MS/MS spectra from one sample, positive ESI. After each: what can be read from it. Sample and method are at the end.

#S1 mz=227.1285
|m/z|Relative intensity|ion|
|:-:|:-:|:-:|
|227.1271|100|C12H19O4+ precursor|
|143.0337|45|C6H7O4+ (loss of C6H12)|
|111.0805|44|C7H11O+|
|83.0861|29|C6H11+|
|209.1168|24|C12H17O3+ (loss of H2O)|
|153.0545|19|C8H9O3+ (loss of C4H10O)|
|171.0645|18|C8H11O4+ (loss of C4H8)|
|93.0703|17|C7H9+|
|55.0551|17|C4H7+|
|99.0445|16|C5H7O2+|
|141.0541|15|C7H9O3+ (loss of C5H10O)|
|69.0706|14|C5H9+|
|55.0186|14|C3H3O+|
|113.0600|11|C6H9O2+|
|135.1165|11|C10H15+ (loss of C2H4O4)|
|81.0705|10|C6H9+|
|85.0652|10|C5H9O+|
|164.8575|7||
What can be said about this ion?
Ion C12H19O4+, likely [M+H]+ of C12H18O4; structure open. Estimated probability 0.95. tR 31.1 min.

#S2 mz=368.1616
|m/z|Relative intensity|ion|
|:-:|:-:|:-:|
|308.1383|100|C18H18N3O2+ (loss of C2H4O2)|
|292.1070|51|C17H14N3O2+ (loss of C3H8O2)|
|276.1125|46|C17H14N3O+ (loss of C3H8O3)|
|233.1066|36|C16H13N2+|
|307.1306|27||
|291.1118|26|C18H15N2O2+ (loss of C2H7NO2)|
|259.0854|24|C17H11N2O+|
|130.0649|23|C9H8N+|
|172.0753|18|C11H10NO+|
|368.1577|14|C20H22N3O4+ precursor|
|263.1172|9|C17H15N2O+|
|264.1244|9|C14H18NO4+|
|248.0935|8||
|190.0863|8|C11H12NO2+|
|217.0967|7|C12H13N2O2+|
|144.0807|6|C10H10N+|
|118.0652|5|C8H8N+|
|112.0395|5|C5H6NO2+|
What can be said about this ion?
Ion C20H22N3O4+, likely [M+H]+ of C20H21N3O4; structure open. Estimated probability 0.92. tR 31.1 min.

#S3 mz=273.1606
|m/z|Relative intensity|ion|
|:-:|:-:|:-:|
|256.1323|100|C16H18NO2+ (loss of NH3)|
|69.0705|32|C5H9+|
|146.0595|32|C9H8NO+|
|188.0702|30|C11H10NO2+ (loss of C5H11N)|
|214.1219|17|C14H16NO+ (loss of C2H5NO)|
|130.0648|12|C9H8N+|
|217.0968|11||
|144.0806|7|C10H10N+|
|232.1299|7||
|200.0701|5|C12H10NO2+ (loss of C4H11N)|
|170.0599|3|C11H8NO+|
|156.0802|2|C11H10N+|
|165.8314|2||
Identity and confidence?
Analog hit: Tryptophan butyl ester | CCCCOC(=O)C(N)Cc1c[nH]c2ccccc12 | [M+H]+ | delta +12.0000 | +C. 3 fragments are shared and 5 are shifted. That gives C16H20N2O2 ([M+H]+). Treat the relationship as a lead only. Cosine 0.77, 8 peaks. tR 31.0 min.

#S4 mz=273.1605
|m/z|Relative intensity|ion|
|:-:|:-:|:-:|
|256.1325|100|C16H18NO2+ (loss of NH3)|
|69.0706|36|C5H9+|
|188.0700|34|C11H10NO2+ (loss of C5H11N)|
|146.0597|30|C9H8NO+|
|214.1223|21|C14H16NO+ (loss of C2H5NO)|
|130.0647|11|C9H8N+|
|217.0962|9|C12H13N2O2+ (loss of C4H8)|
|232.1311|6|C14H18NO2+ (loss of C2H3N)|
|144.0803|6|C10H10N+|
|200.0702|4|C12H10NO2+ (loss of C4H11N)|
|200.1421|3||
|143.0726|3||
|196.1125|3||
|134.9700|2||
|151.8180|2||
What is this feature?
Ion C16H21N2O2+, likely [M+H]+ of C16H20N2O2; structure open. Likely class: Indoles and derivatives. Estimated probability 0.99. tR 31.1 min.
Chance of each structure for C16H20N2O2 [M+H]+: CC(C)=CCc1cccc2[nH]cc(CC(N)C(=O)O)c12 0.20; R-n-dmat, C=CC(C)(C)n1cc(CC(N)C(=O)O)c2ccccc21 0.12; 2-amino-3-[1-(3-methylbut-2-enyl)indol-3-yl]propanoic acid, CC(C)=CCn1cc(CC(N)C(=O)O)c2ccccc21 0.04; 7-(3-methylbut-2-enyl)-tryptophan, CC(C)=CCc1cccc2c(CC(N)C(=O)O)c[nH]c12 0.04; CC(C)=CCc1ccc2c(CC(N)C(=O)O)c[nH]c2c1 0.04; not listed 0.56

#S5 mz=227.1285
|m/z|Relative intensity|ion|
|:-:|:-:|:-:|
|227.1272|100|C12H19O4+ precursor|
|111.0805|50|C7H11O+|
|143.0337|43|C6H7O4+ (loss of C6H12)|
|83.0860|30|C6H11+|
|153.0542|19|C8H9O3+ (loss of C4H10O)|
|69.0706|14|C5H9+|
|209.1150|13|C12H17O3+ (loss of H2O)|
|91.8845|12||
|85.0654|12|C5H9O+|
|81.0705|10|C6H9+|
|171.0651|10|C8H11O4+ (loss of C4H8)|
|93.0701|10|C7H9+|
|107.0856|10|C8H11+|
|55.0188|10|C3H3O+|
|99.0444|8|C5H7O2+|
|135.1167|8|C10H15+ (loss of C2H4O4)|
|163.1103|8|C11H15O+ (loss of CH2O2 + H2O)|
|55.0552|8|C4H7+|
What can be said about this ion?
Ion C12H19O4+, likely [M+H]+ of C12H18O4; structure open. Estimated probability 0.94. tR 31.0 min.

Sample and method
Sample origin: Streptomyces coelicolor
Mass spectrometer: Diones UltiMate 3000
Preparation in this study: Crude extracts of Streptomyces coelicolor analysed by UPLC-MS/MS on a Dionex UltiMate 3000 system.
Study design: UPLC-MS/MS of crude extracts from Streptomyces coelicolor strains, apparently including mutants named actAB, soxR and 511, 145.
Study: Streptomyces data August 2019
